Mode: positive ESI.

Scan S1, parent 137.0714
strong (>30%): 95.0605 [C5H7N2+ (C2H2O lost)] 137.0714 [precursor]
medium (5-30%): 55.9350 91.0543 96.0445 [C5H6NO+ (C2H3N lost)] 110.0603 [C6H8NO+ (HCN lost)] 111.0556 [C5H7N2O+ (C2H2 lost)] 113.9640 120.0449 [C7H6NO+ (NH3 lost)] 128.9511
Annotation: Ion formula C7H9N2O+; adduct and structure open. (p = 0.91). RT 1.9 min.

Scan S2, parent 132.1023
strong (>30%): 72.9375 86.0966 [C5H12N+ (CH2O2 lost)]
medium (5-30%): 72.0812 [C4H10N+ (C2H4O2 lost)] 87.1000 90.9478 99.0034 113.9640 114.0917 [C6H12NO+ (H2O lost)] 122.0195 125.0028
Annotation: Ion C6H14NO2+, likely [M+H]+ of C6H13NO2; structure open. (p = 0.97). RT 2.0 min.
Structure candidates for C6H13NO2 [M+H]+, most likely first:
  Leucine, CC(C)CC(N)C(=O)O (29%)
  Isoleucine, CCC(C)C(N)C(=O)O (12%)
  Norleucine, CCCCC(N)C(=O)O (5%)
  other (54%)

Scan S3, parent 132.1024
strong (>30%): 86.0966 [C5H12N+ (CH2O2 lost)]
medium (5-30%): 72.0811 [C4H10N+ (C2H4O2 lost)] 72.9375 90.9479 113.9639 114.0917 [C6H12NO+ (H2O lost)] 122.0195 132.1023 [precursor]
weak (<5%): 69.0703 [C5H9+ (CH5NO2 lost)]
Annotation: Ion C6H14NO2+, likely [M+H]+ of C6H13NO2; structure open. Class: Carboxylic acids and derivatives. (p = 0.98). RT 2.4 min.
Structure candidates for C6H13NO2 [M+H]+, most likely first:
  Leucine, CC(C)CC(N)C(=O)O (29%)
  Isoleucine, CCC(C)C(N)C(=O)O (12%)
  Norleucine, CCCCC(N)C(=O)O (5%)
  other (54%)

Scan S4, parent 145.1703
strong (>30%): 100.1122 [C6H14N+ (C2H7N lost)] 122.0196
medium (5-30%): 72.0811 [C4H10N+ (C4H11N lost)] 84.9599 100.0760 101.1157 103.9558 115.1190 121.9666 123.9650
Annotation: Ion C8H21N2+, likely [M+H]+ of C8H20N2; structure open. (p = 0.92). RT 2.3 min.

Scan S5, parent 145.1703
strong (>30%): 100.1122 [C6H14N+ (C2H7N lost)] 122.0195
medium (5-30%): 72.0811 [C4H10N+ (C4H11N lost)] 84.9599 99.0443 100.0758 101.1156 115.1188 121.9664 123.9647
Annotation: Ion C8H21N2+, likely [M+H]+ of C8H20N2; structure open. Class: Organonitrogen compounds. (p = 0.93). RT 1.8 min.

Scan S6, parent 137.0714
strong (>30%): 95.0605 [C5H7N2+ (C2H2O lost)] 137.0714 [precursor]
medium (5-30%): 55.9349 67.0546 [C5H7+ (C2H2N2O lost)] 91.0542 96.0446 [C5H6NO+ (C2H3N lost)] 110.0603 [C6H8NO+ (HCN lost)] 110.0966 113.9639 128.9510
Annotation: Ion formula C7H9N2O+; adduct and structure open. (p = 0.91). RT 1.8 min.

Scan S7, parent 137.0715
strong (>30%): 95.0605 [C5H7N2+ (C2H2O lost)] 137.0714 [precursor]
medium (5-30%): 81.0701 [C6H9+ (CN2O lost)] 91.0543 95.0856 96.0445 [C5H6NO+ (C2H3N lost)] 110.0603 [C6H8NO+ (HCN lost)] 113.9639 120.0448 [C7H6NO+ (NH3 lost)] 128.9509
Annotation: Ion formula C7H9N2O+; adduct and structure open. (p = 0.91). RT 2.4 min.

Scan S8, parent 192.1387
strong (>30%): 119.0495 [C8H7O+ (C4H11N lost)] 128.0196 192.1388 [precursor]
medium (5-30%): 59.0497 [C3H7O+] 129.0205 133.0650 [C9H9O+ (C3H9N lost)] 135.0445 142.9788 149.0601 170.9734
Annotation: Ion formula C12H18NO+; adduct and structure open. Class: Benzene and substituted derivatives. (p = 0.96). RT 2.3 min.

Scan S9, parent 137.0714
strong (>30%): 95.0605 [C5H7N2+ (C2H2O lost)] 137.0714 [precursor]
medium (5-30%): 55.9349 91.0543 96.0445 [C5H6NO+ (C2H3N lost)] 110.0604 [C6H8NO+ (HCN lost)] 111.0556 [C5H7N2O+ (C2H2 lost)] 113.9640 120.0446 [C7H6NO+ (NH3 lost)] 128.9512
Annotation: Ion formula C7H9N2O+; adduct and structure open. (p = 0.91). RT 2.1 min.

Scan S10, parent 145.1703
strong (>30%): 100.1122 [C6H14N+ (C2H7N lost)] 122.0196
medium (5-30%): 72.0812 [C4H10N+ (C4H11N lost)] 84.9599 99.0443 100.0758 101.1157 121.9665 123.9647 128.0197
Annotation: Ion C8H21N2+, likely [M+H]+ of C8H20N2; structure open. (p = 0.93). RT 2.1 min.

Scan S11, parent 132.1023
strong (>30%): 72.9375 86.0966 [C5H12N+ (CH2O2 lost)]
medium (5-30%): 72.0812 [C4H10N+ (C2H4O2 lost)] 87.1001 88.0044 90.9034 90.9479 113.9639 122.0195 132.1022 [precursor]
Annotation: Ion C6H14NO2+, likely [M+H]+ of C6H13NO2; structure open. Class: Carboxylic acids and derivatives. (p = 0.98). RT 2.2 min.
Structure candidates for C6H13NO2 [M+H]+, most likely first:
  Leucine, CC(C)CC(N)C(=O)O (29%)
  Isoleucine, CCC(C)C(N)C(=O)O (12%)
  Norleucine, CCCCC(N)C(=O)O (5%)
  other (54%)

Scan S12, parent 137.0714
strong (>30%): 95.0605 [C5H7N2+ (C2H2O lost)] 137.0714 [precursor]
medium (5-30%): 55.9349 81.0701 [C6H9+ (CN2O lost)] 91.0543 96.0446 [C5H6NO+ (C2H3N lost)] 110.0603 [C6H8NO+ (HCN lost)] 113.9640 120.0448 [C7H6NO+ (NH3 lost)] 128.9511
Annotation: Ion formula C7H9N2O+; adduct and structure open. (p = 0.91). RT 2.3 min.

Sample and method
Instrument: Q Exactive
Run details: run type: blank
Dataset: IBD Stool Samples Metabolomics
Accession: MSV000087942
